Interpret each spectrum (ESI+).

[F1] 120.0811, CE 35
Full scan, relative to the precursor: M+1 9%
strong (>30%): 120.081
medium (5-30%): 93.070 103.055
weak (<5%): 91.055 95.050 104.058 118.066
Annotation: Ion formula C8H10N+; adduct and structure open. May be an in-source fragment. It comes off at 5.2 min.
Peak assignments: 120.081 precursor | 103.055 C8H7+ | 93.070 C7H9+ | 91.055 C7H7+

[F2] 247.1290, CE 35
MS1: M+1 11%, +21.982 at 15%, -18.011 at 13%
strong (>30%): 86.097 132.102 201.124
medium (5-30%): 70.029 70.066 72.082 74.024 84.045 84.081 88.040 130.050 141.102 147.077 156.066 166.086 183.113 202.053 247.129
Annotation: Likely formula C10H18N2O5 ([M+H]+, ion C10H19N2O5+). Class: Carboxylic acids and derivatives. It comes off at 5.2 min.
Peak assignments: 247.129 precursor | 201.124 C9H17N2O3+ | 183.113 C9H15N2O2+ | 166.086 C9H12NO2+ | 156.066 C7H10NO3+ | 147.077 C5H11N2O3+ | 141.102 C7H13N2O+ | 132.102 C6H14NO2+ | 130.050 C5H8NO3+ | 88.040 C3H6NO2+ | 86.097 C5H12N+ | 84.081 C5H10N+ | 84.045 C4H6NO+ | 74.024 C2H4NO2+ | 72.082 C4H10N+ | 70.066 C4H8N+ | 70.029 C3H4NO+
Ranked candidates for C10H18N2O5 [M+H]+: Asp-Ile, CCC(C)C(NC(=O)C(N)CC(=O)O)C(=O)O 14% | aspartylleucine, CC(C)CC(NC(=O)C(N)CC(=O)O)C(=O)O 4% | none of these 82%

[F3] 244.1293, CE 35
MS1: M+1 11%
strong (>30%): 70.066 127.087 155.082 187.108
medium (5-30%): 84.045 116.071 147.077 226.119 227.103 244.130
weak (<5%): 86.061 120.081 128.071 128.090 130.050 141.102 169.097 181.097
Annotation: Ion formula C10H18N3O4+; adduct and structure open. Class: Polypeptides. It comes off at 5.2 min.
Peak assignments: 244.130 precursor | 227.103 C10H15N2O4+ | 226.119 C10H16N3O3+ | 187.108 C8H15N2O3+ | 155.082 C7H11N2O2+ | 147.077 C5H11N2O3+ | 130.050 C5H8NO3+ | 127.087 C6H11N2O+ | 116.071 C5H10NO2+ | 84.045 C4H6NO+ | 70.066 C4H8N+

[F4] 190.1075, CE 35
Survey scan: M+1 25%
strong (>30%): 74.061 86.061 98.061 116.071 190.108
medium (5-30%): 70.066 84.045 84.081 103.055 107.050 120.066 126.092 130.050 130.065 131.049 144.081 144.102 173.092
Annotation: Unknown. It comes off at 5.2 min.

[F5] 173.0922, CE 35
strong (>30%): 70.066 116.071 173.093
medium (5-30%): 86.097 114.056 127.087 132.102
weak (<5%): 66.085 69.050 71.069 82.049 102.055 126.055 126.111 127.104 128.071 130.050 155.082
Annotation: [M+H]+ of C7H12N2O3: Glycyl-L-proline, NCC(=O)N1CCCC1C(=O)O, or an isomer much like it. Class: Carboxylic acids and derivatives. It comes off at 5.2 min.
Peak assignments: 173.093 precursor | 130.050 C5H8NO3+ | 128.071 C6H10NO2+ | 127.087 C6H11N2O+ | 116.071 C5H10NO2+ | 114.056 C5H8NO2+ | 86.097 C5H12N+ | 70.066 C4H8N+
Ranked candidates for C7H12N2O3 [M+H]+: Glycyl-L-proline, NCC(=O)N1CCCC1C(=O)O 92% | none of these 8%

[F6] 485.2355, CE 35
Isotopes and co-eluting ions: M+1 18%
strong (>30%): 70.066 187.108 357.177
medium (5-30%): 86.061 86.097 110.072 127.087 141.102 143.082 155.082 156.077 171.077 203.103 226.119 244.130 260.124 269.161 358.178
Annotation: Likely formula C20H32N6O8 ([M+H]+, ion C20H33N6O8+). Class: Polypeptides. It comes off at 5.2 min.
Peak assignments: 357.177 C15H25N4O6+ | 260.124 C10H18N3O5+ | 244.130 C10H18N3O4+ | 226.119 C10H16N3O3+ | 203.103 C8H15N2O4+ | 187.108 C8H15N2O3+ | 171.077 C7H11N2O3+ | 156.077 C6H10N3O2+ | 155.082 C7H11N2O2+ | 143.082 C6H11N2O2+ | 141.102 C7H13N2O+ | 127.087 C6H11N2O+ | 110.072 C5H8N3+ | 86.097 C5H12N+ | 86.061 C4H8NO+ | 70.066 C4H8N+

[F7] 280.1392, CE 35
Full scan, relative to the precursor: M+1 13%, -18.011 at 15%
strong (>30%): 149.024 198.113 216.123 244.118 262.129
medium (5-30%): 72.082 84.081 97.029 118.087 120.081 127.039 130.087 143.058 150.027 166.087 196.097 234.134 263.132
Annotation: Likely formula C11H21NO7 ([M+H]+, ion C11H22NO7+). Class: Carboxylic acids and derivatives. It comes off at 5.3 min.
Peak assignments: 262.129 C11H20NO6+ | 244.118 C11H18NO5+ | 234.134 C10H20NO5+ | 216.123 C10H18NO4+ | 198.113 C10H16NO3+ | 196.097 C10H14NO3+ | 166.087 C9H12NO2+ | 149.024 C8H5O3+ | 130.087 C6H12NO2+ | 127.039 C6H7O3+ | 120.081 C8H10N+ | 118.087 C5H12NO2+ | 97.029 C5H5O2+ | 84.081 C5H10N+ | 72.082 C4H10N+

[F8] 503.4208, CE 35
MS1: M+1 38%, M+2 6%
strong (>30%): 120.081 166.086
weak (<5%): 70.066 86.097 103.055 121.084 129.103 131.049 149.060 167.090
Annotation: Likely formula C31H51NO3 ([M+NH4]+, ion C31H55N2O3+). Class: Carboxylic acids and derivatives. It comes off at 5.3 min.
Peak assignments: 166.086 C9H12NO2+ | 120.081 C8H10N+

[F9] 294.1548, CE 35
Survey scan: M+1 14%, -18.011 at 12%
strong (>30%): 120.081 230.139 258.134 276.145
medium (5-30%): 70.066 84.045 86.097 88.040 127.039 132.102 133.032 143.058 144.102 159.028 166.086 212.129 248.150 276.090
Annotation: Likely formula C12H23NO7 ([M+H]+, ion C12H24NO7+). Class: Carboxylic acids and derivatives. It comes off at 5.3 min.
Peak assignments: 276.145 C12H22NO6+ | 258.134 C12H20NO5+ | 248.150 C11H22NO5+ | 230.139 C11H20NO4+ | 212.129 C11H18NO3+ | 166.086 C9H12NO2+ | 144.102 C7H14NO2+ | 132.102 C6H14NO2+ | 127.039 C6H7O3+ | 120.081 C8H10N+ | 88.040 C3H6NO2+ | 86.097 C5H12N+ | 84.045 C4H6NO+ | 70.066 C4H8N+

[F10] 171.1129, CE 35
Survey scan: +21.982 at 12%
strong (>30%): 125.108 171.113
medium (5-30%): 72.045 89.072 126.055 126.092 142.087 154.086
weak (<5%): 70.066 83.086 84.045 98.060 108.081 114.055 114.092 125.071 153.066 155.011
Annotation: Ion formula C8H15N2O2+; adduct and structure open. It comes off at 5.3 min.
Peak assignments: 171.113 precursor | 154.086 C8H12NO2+ | 142.087 C7H12NO2+ | 126.092 C7H12NO+ | 126.055 C6H8NO2+ | 125.108 C7H13N2+ | 125.071 C6H9N2O+ | 114.092 C6H12NO+ | 114.055 C5H8NO2+ | 108.081 C7H10N+ | 89.072 C3H9N2O+ | 84.045 C4H6NO+ | 83.086 C6H11+ | 72.045 C3H6NO+ | 70.066 C4H8N+

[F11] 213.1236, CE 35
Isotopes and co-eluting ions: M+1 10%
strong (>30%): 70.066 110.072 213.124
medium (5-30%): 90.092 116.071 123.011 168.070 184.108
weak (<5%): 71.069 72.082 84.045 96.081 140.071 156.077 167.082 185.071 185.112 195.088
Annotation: Likely formula C10H16N2O3 ([M+H]+, ion C10H17N2O3+). Class: Carboxylic acids and derivatives. It comes off at 5.3 min.
Peak assignments: 213.124 precursor | 116.071 C5H10NO2+ | 90.092 C4H12NO+ | 72.082 C4H10N+ | 70.066 C4H8N+
Ranked candidates for C10H16N2O3 [M+H]+: Pro-Pro, O=C(O)C1CCCN1C(=O)C1CCCN1 44% | none of these 56%

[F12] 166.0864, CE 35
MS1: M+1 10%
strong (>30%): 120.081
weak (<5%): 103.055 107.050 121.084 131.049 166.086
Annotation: Ion formula C9H12NO2+; adduct and structure open. Class: Carboxylic acids and derivatives. May be an in-source fragment. It comes off at 5.3 min.
Peak assignments: 166.086 precursor | 120.081 C8H10N+

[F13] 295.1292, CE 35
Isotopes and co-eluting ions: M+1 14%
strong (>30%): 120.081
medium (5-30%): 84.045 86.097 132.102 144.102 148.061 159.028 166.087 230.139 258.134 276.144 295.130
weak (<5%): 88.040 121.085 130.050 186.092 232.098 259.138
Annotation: Formula C14H18N2O5, ion [M+H]+. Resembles Glutamylphenylalanine (NC(CCC(=O)NC(Cc1ccccc1)C(=O)O)C(=O)O) but not peak for peak; possibly an isomer. The spectrum does not separate it from 4-amino-4-[(1-carboxy-2-phenylethyl)carbamoyl]butanoic acid (NC(CCC(=O)O)C(=O)NC(Cc1ccccc1)C(=O)O). Class: Organic acids and derivatives > Carboxylic acids and derivatives. It comes off at 5.3 min.
Peak assignments: 295.130 precursor | 232.098 C13H14NO3+ | 186.092 C12H12NO+ | 166.087 C9H12NO2+ | 130.050 C5H8NO3+ | 120.081 C8H10N+ | 84.045 C4H6NO+

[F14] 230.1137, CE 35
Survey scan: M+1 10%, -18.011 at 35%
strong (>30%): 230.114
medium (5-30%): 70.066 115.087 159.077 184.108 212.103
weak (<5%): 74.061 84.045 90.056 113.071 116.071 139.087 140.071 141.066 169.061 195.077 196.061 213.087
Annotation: Ion formula C9H16N3O4+; adduct and structure open. It comes off at 5.3 min.
Peak assignments: 230.114 precursor | 213.087 C9H13N2O4+ | 212.103 C9H14N3O3+ | 195.077 C9H11N2O3+ | 184.108 C8H14N3O2+ | 169.061 C7H9N2O3+ | 159.077 C6H11N2O3+ | 141.066 C6H9N2O2+ | 140.071 C7H10NO2+ | 139.087 C7H11N2O+ | 116.071 C5H10NO2+ | 115.087 C5H11N2O+ | 113.071 C5H9N2O+ | 90.056 C3H8NO2+ | 84.045 C4H6NO+ | 74.061 C3H8NO+ | 70.066 C4H8N+

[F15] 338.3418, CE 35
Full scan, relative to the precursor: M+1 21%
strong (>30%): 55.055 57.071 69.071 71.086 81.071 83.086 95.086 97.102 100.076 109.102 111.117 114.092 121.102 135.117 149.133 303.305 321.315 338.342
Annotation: Ion formula C22H44NO+; adduct and structure open. Class: Fatty Acyls. It comes off at 5.3 min.
Peak assignments: 338.342 precursor | 321.315 C22H41O+ | 303.305 C22H39+ | 149.133 C11H17+ | 135.117 C10H15+ | 121.102 C9H13+ | 114.092 C6H12NO+ | 111.117 C8H15+ | 109.102 C8H13+ | 100.076 C5H10NO+ | 97.102 C7H13+ | 95.086 C7H11+ | 83.086 C6H11+ | 81.071 C6H9+ | 71.086 C5H11+ | 69.071 C5H9+ | 57.071 C4H9+ | 55.055 C4H7+

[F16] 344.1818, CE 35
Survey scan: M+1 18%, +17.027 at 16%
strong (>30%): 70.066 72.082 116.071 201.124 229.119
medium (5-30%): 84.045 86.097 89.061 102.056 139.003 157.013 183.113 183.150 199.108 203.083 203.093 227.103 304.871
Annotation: Likely formula C15H25N3O6 ([M+H]+, ion C15H26N3O6+). Class: Carboxylic acids and derivatives. It comes off at 5.3 min.
Peak assignments: 229.119 C10H17N2O4+ | 227.103 C10H15N2O4+ | 203.093 C9H15O5+ | 201.124 C9H17N2O3+ | 199.108 C9H15N2O3+ | 183.150 C10H19N2O+ | 183.113 C9H15N2O2+ | 157.013 C6H5O5+ | 116.071 C5H10NO2+ | 102.056 C4H8NO2+ | 89.061 C4H9O2+ | 86.097 C5H12N+ | 84.045 C4H6NO+ | 72.082 C4H10N+ | 70.066 C4H8N+
Ranked candidates for C15H25N3O6 [M+H]+: CC(C)C(NC(=O)C(N)C(C)C(=O)O)C(=O)N1CCCC1C(=O)O (in silico) 7% | Glu-Val-Pro, CC(C)C(NC(=O)C(N)CCC(=O)O)C(=O)N1CCCC1C(=O)O 3% | none of these 90%

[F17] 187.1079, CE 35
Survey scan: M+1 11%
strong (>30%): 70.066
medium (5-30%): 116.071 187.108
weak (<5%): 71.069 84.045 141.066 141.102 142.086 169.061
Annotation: Ion formula C8H15N2O3+; adduct and structure open. Class: Carboxylic acids and derivatives. It comes off at 5.3 min.
Peak assignments: 187.108 precursor | 116.071 C5H10NO2+ | 70.066 C4H8N+

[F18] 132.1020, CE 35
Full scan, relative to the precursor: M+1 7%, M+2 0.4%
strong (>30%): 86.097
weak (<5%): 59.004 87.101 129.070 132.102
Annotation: Ion formula C6H14NO2+; adduct and structure open. Class: Carboxylic acids and derivatives. May be an in-source fragment. It comes off at 5.4 min.
Peak assignments: 132.102 precursor | 86.097 C5H12N+

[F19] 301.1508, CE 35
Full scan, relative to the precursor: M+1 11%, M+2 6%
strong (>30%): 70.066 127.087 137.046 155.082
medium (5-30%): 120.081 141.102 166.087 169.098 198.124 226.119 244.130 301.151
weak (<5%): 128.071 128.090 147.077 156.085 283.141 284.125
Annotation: Ion formula C12H21N4O5+; adduct and structure open. Class: Polypeptides. It comes off at 5.4 min.
Peak assignments: 301.151 precursor | 244.130 C10H18N3O4+ | 226.119 C10H16N3O3+ | 198.124 C9H16N3O2+ | 169.098 C8H13N2O2+ | 166.087 C9H12NO2+ | 155.082 C7H11N2O2+ | 147.077 C5H11N2O3+ | 141.102 C7H13N2O+ | 137.046 C5H5N4O+ | 127.087 C6H11N2O+ | 120.081 C8H10N+ | 70.066 C4H8N+

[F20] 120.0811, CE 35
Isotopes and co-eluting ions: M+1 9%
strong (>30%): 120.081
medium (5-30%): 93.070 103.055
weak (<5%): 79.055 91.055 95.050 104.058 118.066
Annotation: Ion formula C8H10N+; adduct and structure open. May be an in-source fragment. It comes off at 5.4 min.
Peak assignments: 120.081 precursor | 103.055 C8H7+ | 93.070 C7H9+ | 91.055 C7H7+

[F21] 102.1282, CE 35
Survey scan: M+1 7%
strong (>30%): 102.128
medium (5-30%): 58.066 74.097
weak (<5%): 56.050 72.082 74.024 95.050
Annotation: Likely formula C6H15N ([M+H]+, ion C6H16N+). Class: Organonitrogen compounds. It comes off at 5.4 min.
Peak assignments: 102.128 precursor | 74.097 C4H12N+ | 72.082 C4H10N+ | 58.066 C3H8N+
Ranked candidates for C6H15N [M+H]+: Triethylamine, CCN(CC)CC 45% | none of these 55%

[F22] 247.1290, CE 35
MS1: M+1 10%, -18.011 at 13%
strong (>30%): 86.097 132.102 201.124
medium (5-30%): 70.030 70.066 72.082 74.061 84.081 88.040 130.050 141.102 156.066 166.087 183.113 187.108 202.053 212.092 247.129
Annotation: Likely formula C10H18N2O5 ([M+H]+, ion C10H19N2O5+). It comes off at 5.4 min.
Peak assignments: 247.129 precursor | 212.092 C10H14NO4+ | 201.124 C9H17N2O3+ | 187.108 C8H15N2O3+ | 183.113 C9H15N2O2+ | 166.087 C9H12NO2+ | 156.066 C7H10NO3+ | 141.102 C7H13N2O+ | 132.102 C6H14NO2+ | 130.050 C5H8NO3+ | 88.040 C3H6NO2+ | 86.097 C5H12N+ | 84.081 C5H10N+ | 74.061 C3H8NO+ | 72.082 C4H10N+ | 70.066 C4H8N+ | 70.030 C3H4NO+
Ranked candidates for C10H18N2O5 [M+H]+: beta-Aspartylleucine, CC(C)CC(NC(=O)CC(N)C(=O)O)C(=O)O 43% | Asp-Ile, CCC(C)C(NC(=O)C(N)CC(=O)O)C(=O)O 3% | none of these 54%

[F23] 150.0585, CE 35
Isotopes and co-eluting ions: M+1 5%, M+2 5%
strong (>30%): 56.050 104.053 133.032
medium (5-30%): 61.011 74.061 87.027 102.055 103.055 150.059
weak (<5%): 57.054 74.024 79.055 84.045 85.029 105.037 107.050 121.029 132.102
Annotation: [M+H]+ of Methionine (C5H11NO2S); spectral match. CSCCC(N)C(=O)O. Class: Organic acids and derivatives > Carboxylic acids and derivatives. It comes off at 5.4 min.
Peak assignments: 150.059 precursor | 133.032 C5H9O2S+ | 105.037 C4H9OS+ | 104.053 C4H10NS+ | 102.055 C4H8NO2+ | 87.027 C4H7S+ | 85.029 C4H5O2+ | 84.045 C4H6NO+ | 74.061 C3H8NO+ | 74.024 C2H4NO2+ | 61.011 C2H5S+ | 56.050 C3H6N+

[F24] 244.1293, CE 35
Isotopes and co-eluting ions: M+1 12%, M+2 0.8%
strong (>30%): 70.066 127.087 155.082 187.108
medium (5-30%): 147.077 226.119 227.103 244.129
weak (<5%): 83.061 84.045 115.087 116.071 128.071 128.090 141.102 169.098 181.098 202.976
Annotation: Ion formula C10H18N3O4+; adduct and structure open. Class: Polypeptides. It comes off at 5.4 min.
Peak assignments: 244.129 precursor | 227.103 C10H15N2O4+ | 226.119 C10H16N3O3+ | 187.108 C8H15N2O3+ | 155.082 C7H11N2O2+ | 147.077 C5H11N2O3+ | 127.087 C6H11N2O+ | 84.045 C4H6NO+ | 70.066 C4H8N+

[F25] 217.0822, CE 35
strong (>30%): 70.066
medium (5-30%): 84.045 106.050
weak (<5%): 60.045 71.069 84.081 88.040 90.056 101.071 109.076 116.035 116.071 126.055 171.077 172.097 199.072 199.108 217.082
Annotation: Ion formula C8H13N2O5+; adduct and structure open. Class: Carboxylic acids and derivatives. It comes off at 5.4 min.
Peak assignments: 217.082 precursor | 106.050 C3H8NO3+ | 84.045 C4H6NO+ | 70.066 C4H8N+ | 60.045 C2H6NO+
Ranked candidates for C8H12N2O5 [M+H]+: O=C1CCC(C(=O)NC(CO)C(=O)O)N1 41% | none of these 59%

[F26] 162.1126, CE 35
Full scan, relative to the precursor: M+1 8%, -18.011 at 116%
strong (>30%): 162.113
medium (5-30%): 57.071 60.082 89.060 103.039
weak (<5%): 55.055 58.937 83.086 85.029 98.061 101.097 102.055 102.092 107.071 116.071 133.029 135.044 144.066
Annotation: Ion formula C7H16NO3+; adduct and structure open. Class: Organonitrogen compounds. It comes off at 5.4 min.
Peak assignments: 162.113 precursor | 116.071 C5H10NO2+ | 107.071 C4H11O3+ | 103.039 C4H7O3+ | 102.092 C5H12NO+ | 102.055 C4H8NO2+ | 101.097 C6H13O+ | 98.061 C5H8NO+ | 89.060 C4H9O2+ | 85.029 C4H5O2+ | 83.086 C6H11+ | 60.082 C3H10N+ | 57.071 C4H9+ | 55.055 C4H7+

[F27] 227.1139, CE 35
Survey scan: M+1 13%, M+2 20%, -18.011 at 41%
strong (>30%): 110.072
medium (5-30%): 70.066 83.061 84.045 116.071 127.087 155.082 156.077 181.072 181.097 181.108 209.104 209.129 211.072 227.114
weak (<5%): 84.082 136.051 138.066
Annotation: Likely formula C9H14N4O3 ([M+H]+, ion C9H15N4O3+). Class: Carboxylic acids and derivatives. It comes off at 5.4 min.
Peak assignments: 227.114 precursor | 209.104 C9H13N4O2+ | 181.108 C8H13N4O+ | 181.072 C7H9N4O2+ | 156.077 C6H10N3O2+ | 155.082 C7H11N2O2+ | 136.051 C6H6N3O+ | 127.087 C6H11N2O+ | 116.071 C5H10NO2+ | 110.072 C5H8N3+ | 84.082 C5H10N+ | 84.045 C4H6NO+ | 83.061 C4H7N2+ | 70.066 C4H8N+
Ranked candidates for C9H14N4O3 [M+H]+: Alanylhistidine, CC(N)C(=O)NC(Cc1cnc[nH]1)C(=O)O 7% | CC(NC(=O)C(N)Cc1cnc[nH]1)C(=O)O 4% | Carnosine, NCCC(=O)NC(Cc1cnc[nH]1)C(=O)O 4% | none of these 85%

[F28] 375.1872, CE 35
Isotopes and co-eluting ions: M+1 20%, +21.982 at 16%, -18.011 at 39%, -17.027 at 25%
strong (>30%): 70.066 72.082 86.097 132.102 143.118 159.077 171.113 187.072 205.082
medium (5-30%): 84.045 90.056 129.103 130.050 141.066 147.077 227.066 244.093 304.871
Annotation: Likely formula C15H26N4O7 ([M+H]+, ion C15H27N4O7+). It comes off at 5.4 min.
Peak assignments: 244.093 C9H14N3O5+ | 227.066 C9H11N2O5+ | 205.082 C7H13N2O5+ | 187.072 C7H11N2O4+ | 171.113 C8H15N2O2+ | 159.077 C6H11N2O3+ | 147.077 C5H11N2O3+ | 143.118 C7H15N2O+ | 141.066 C6H9N2O2+ | 132.102 C6H14NO2+ | 130.050 C5H8NO3+ | 129.103 C6H13N2O+ | 90.056 C3H8NO2+ | 86.097 C5H12N+ | 84.045 C4H6NO+ | 72.082 C4H10N+ | 70.066 C4H8N+

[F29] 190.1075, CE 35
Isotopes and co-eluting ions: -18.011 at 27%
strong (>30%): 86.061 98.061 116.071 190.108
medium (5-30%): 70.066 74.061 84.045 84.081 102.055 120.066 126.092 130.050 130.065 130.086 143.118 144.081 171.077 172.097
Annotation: Ion formula C8H16NO4+; adduct and structure open. Class: Carboxylic acids and derivatives. It comes off at 5.4 min.
Peak assignments: 190.108 precursor | 172.097 C8H14NO3+ | 130.086 C6H12NO2+ | 130.050 C5H8NO3+ | 126.092 C7H12NO+ | 120.066 C4H10NO3+ | 116.071 C5H10NO2+ | 102.055 C4H8NO2+ | 98.061 C5H8NO+ | 86.061 C4H8NO+ | 84.081 C5H10N+ | 84.045 C4H6NO+ | 74.061 C3H8NO+ | 70.066 C4H8N+

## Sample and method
Species: Bacteroides fragilis
MS platform: Thermo Q-Exactive HF
This injection: strain: ATCC 25285; material: microbial cells; treatment: 13C-labelled inulin tracer; time: 24 h; method: HILIC-HRMS
Data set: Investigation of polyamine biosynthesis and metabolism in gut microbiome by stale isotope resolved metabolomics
